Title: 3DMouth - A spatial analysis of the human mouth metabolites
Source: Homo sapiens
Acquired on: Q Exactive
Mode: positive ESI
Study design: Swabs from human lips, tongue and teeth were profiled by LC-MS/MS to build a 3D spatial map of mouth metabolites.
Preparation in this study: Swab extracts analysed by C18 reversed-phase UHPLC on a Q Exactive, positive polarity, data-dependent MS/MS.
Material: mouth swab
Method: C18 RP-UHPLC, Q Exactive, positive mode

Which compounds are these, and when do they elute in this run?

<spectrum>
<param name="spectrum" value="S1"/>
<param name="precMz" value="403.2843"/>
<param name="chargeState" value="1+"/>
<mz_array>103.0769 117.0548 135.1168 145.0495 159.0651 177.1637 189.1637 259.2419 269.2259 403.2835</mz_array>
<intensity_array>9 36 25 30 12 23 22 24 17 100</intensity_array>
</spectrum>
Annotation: Assigned ions: 259.2419 C19H31+, 189.1637 C14H21+, 177.1637 C13H21+, 145.0495 C6H9O4+, 135.1168 C10H15+, 117.0548 C5H9O3+. Ion formula C25H39O4+; adduct and structure open. (p = 0.91). Eluted at 482 s.

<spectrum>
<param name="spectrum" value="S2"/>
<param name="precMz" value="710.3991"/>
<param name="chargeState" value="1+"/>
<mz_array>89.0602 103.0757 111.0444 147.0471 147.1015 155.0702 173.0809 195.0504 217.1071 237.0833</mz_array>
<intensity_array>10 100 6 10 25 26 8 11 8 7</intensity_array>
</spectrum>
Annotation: Assigned ions: 147.0471 C4H5F2N4+, 111.0444 C6H7O2+, 103.0757 C5H11O2+. C41H50F2N7O2+ fits the precursor and fragments; [M+H]+ of C41H49F2N7O2. Structure not assigned. Eluted at 361 s.

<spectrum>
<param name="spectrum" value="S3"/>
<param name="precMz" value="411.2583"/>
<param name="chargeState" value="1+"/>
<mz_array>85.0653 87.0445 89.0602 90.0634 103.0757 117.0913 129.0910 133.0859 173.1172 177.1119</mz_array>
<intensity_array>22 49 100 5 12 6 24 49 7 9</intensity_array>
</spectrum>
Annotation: Fragments: 89.0602 C4H9O2+, 87.0445 C4H7O2+. Likely formula C19H38O9 ([M+H]+, ion C19H39O9+). (p = 0.95). Eluted at 258 s.
Chance of each structure for C19H38O9 [M+H]+: 0.41 C=CCOCCOCCOCCOCCOCCOCCOCCOCCO; 0.05 C=C(C)OCCOCCOCCOCCOCCOCCOCCOCCO; 0.54 other

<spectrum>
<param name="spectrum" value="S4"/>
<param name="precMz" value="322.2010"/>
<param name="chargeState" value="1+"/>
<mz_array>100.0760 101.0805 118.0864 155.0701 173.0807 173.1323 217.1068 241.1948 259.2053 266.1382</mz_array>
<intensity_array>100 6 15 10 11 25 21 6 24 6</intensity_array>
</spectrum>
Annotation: Main product ions: 173.1323 C13H17+, 100.0760 C5H10NO+. Likely formula C18H27NO4 ([M+H]+, ion C18H28NO4+). (p = 0.93). Eluted at 290 s.

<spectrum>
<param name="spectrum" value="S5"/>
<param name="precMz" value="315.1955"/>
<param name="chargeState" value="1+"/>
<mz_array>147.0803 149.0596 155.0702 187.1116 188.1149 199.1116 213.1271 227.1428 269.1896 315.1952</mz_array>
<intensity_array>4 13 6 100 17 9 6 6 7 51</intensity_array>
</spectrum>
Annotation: Losses: CH2O2 (formic acid (or H2O + CO)) to 269.1896, C4H8O2 (C4H8O2) to 227.1428. [M+H]+ of 1,4a-dimethyl-9-oxo-7-propan-2-yl-3,4,10,10a-tetrahydro-2H-phenanthrene-1-carboxylic acid (C20H26O3); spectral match. CC(C)c1ccc2c(c1)C(=O)CC1C(C)(C(=O)O)CCCC21C. Class: Lipids and lipid-like molecules > Prenol lipids. Eluted at 354 s.

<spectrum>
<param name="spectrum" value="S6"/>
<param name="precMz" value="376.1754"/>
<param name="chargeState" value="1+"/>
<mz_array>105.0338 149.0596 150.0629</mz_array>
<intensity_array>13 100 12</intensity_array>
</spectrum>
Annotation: Triethylene glycol dibenzoate, O=C(OCCOCCOCCOC(=O)c1ccccc1)c1ccccc1; C20H22O6, [M+NH4]+. No standard was run. Class: Benzene and substituted derivatives. (p = 0.97). Eluted at 338 s.
Chance of each structure for C20H22O6 [M+NH4]+: 0.97 Triethylene glycol dibenzoate, O=C(OCCOCCOCCOC(=O)c1ccccc1)c1ccccc1; 0.03 other

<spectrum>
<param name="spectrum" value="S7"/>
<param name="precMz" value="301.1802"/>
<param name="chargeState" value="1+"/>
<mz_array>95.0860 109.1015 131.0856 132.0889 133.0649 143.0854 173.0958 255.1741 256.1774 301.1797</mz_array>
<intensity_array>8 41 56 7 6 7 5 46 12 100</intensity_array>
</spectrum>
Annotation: Fragments: 255.1741 C18H23O+, 143.0854 C11H11+, 133.0649 C9H9O+, 131.0856 C10H11+, 109.1015 C8H13+, 95.0860 C7H11+. Likely formula C19H24O3 ([M+H]+, ion C19H25O3+). Class: Prenol lipids. (p = 0.98). Eluted at 313 s.
Chance of each structure for C19H24O3 [M+H]+: 0.49 Angustanoic acid G, CC(=O)c1ccc2c(c1)CCC1C(C)(C(=O)O)CCCC21C; 0.51 other

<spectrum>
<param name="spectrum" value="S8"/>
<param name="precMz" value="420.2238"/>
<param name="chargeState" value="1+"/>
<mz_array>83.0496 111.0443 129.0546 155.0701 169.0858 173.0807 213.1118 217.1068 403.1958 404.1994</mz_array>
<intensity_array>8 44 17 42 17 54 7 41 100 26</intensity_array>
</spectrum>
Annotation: Fragment formulas: 403.1958 C19H31O9+, 217.1068 C10H17O5+, 173.0807 C8H13O4+, 169.0858 C9H13O3+, 129.0546 C6H9O3+, 111.0443 C6H7O2+. Likely formula C19H30O9 ([M+NH4]+, ion C19H34NO9+). (p = 0.95). Eluted at 268 s.

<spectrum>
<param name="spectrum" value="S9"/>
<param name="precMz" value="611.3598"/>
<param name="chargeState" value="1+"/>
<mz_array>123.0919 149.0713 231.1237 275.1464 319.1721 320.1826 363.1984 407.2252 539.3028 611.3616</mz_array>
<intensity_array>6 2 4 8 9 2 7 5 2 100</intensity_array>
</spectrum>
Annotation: Likely formula C27H56O13 ([M+Na]+, ion C27H56NaO13+). Class: Organooxygen compounds. This ion alone may not settle the call. (p = 0.91). Eluted at 218 s.

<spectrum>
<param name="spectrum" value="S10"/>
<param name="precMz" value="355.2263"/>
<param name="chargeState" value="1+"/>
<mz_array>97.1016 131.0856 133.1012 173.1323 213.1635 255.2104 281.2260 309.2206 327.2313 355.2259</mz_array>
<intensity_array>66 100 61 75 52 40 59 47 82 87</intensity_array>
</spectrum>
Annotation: Assigned ions: 327.2313 C22H31O2+, 281.2260 C21H29+, 213.1635 C16H21+, 173.1323 C13H17+, 131.0856 C10H11+, 97.1016 C7H13+. Ion formula C23H31O3+; adduct and structure open. (p = 0.99). Eluted at 313 s.

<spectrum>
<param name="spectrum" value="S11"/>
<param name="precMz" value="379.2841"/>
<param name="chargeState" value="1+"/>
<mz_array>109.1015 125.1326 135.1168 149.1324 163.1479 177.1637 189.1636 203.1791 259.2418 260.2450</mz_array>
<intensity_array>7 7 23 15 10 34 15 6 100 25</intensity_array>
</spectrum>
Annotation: Assigned ions: 259.2418 C19H31+, 177.1637 C13H21+, 135.1168 C10H15+. Likely formula C23H38O4 ([M+H]+, ion C23H39O4+). Class: Prenol lipids. (p = 0.98). Eluted at 427 s.

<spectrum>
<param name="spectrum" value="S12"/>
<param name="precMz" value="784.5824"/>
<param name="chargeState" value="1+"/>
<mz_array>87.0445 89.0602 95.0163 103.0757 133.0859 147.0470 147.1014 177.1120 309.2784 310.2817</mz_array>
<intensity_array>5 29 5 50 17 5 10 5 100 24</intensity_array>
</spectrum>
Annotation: Fragment formulas: 309.2784 C20H37O2+, 103.0757 C5H11O2+, 89.0602 C4H9O2+. Likely formula C40H78O13 ([M+NH4]+, ion C40H82NO13+). (p = 0.94). Eluted at 487 s.
Chance of each structure for C40H78O13 [M+NH4]+: 0.20 CCCCCCCCC=CCCCCCCCC(=O)OCCOCCOCCOCCOCCOCCOCCOCCOCCOCCOCCO (in silico); 0.80 other

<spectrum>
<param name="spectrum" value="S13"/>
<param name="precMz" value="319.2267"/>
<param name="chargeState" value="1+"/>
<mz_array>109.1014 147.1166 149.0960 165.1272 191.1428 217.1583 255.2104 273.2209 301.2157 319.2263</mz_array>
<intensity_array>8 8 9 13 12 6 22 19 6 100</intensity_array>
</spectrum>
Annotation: Fragments: 273.2209 C19H29O+, 255.2104 C19H27+, 165.1272 C11H17O+. Level 3: related to the [M+H-H2O]+ ion of 7-hydroxy-1,4a-dimethyl-9-oxo-7-propan-2-yl-2,3,4,4b,5,6,10,10a-octahydrophenanthrene-1-carboxylic acid, CC(C)C1(O)C=C2C(=O)CC3C(C)(C(=O)O)CCCC3(C)C2CC1, with +H2 (+2.0157 Da). Ion formula C20H31O3+. Suggests two more hydrogens (a reduced form). The formula is firmer than the structure. Eluted at 369 s.
